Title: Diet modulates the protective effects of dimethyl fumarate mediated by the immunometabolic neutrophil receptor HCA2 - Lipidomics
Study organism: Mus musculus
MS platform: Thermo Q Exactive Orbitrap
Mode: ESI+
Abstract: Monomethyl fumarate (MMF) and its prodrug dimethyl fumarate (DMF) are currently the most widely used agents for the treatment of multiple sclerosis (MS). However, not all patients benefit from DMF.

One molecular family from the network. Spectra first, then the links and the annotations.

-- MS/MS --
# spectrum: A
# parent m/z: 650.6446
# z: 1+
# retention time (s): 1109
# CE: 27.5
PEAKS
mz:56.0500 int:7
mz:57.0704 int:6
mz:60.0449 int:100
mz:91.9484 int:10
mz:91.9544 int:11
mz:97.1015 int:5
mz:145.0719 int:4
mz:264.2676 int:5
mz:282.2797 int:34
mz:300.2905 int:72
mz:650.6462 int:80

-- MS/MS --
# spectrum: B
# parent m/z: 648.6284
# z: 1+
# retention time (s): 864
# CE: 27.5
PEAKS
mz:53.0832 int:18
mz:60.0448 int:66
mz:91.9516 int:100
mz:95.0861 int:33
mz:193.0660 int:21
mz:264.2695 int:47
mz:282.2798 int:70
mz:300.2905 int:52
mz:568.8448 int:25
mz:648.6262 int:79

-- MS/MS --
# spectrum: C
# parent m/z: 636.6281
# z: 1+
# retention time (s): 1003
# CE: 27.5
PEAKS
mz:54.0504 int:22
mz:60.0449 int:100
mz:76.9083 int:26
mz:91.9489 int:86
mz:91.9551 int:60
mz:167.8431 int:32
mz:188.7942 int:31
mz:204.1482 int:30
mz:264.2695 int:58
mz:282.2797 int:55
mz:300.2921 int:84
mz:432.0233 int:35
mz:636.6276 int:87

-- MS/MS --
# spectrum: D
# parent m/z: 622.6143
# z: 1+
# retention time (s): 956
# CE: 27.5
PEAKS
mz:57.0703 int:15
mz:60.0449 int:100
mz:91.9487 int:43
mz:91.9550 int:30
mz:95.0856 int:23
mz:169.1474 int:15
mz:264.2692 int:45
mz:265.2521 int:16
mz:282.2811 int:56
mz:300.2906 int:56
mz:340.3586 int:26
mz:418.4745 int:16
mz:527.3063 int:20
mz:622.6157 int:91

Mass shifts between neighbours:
A - C: 14.0165 (+CH2)
A - D: 28.0303 (+C2H4)
B - D: 26.0141 (+C2H2)

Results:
C: [M+H]+ of Cer 18:1;O2/23:0, C41H81NO3 (rule-based lipid annotation). Double-bond positions are not determined.
A: Composition C42H84NO3+; not identified further.
D: Head-group and chain ions give ceramide: Cer 18:1;O2/22:0, C40H79NO3, [M+H]+. Double-bond positions are not determined.
B: Cer 18:1;O2/24:1, C42H81NO3, [M+H]+; ceramide by its class-specific fragments.
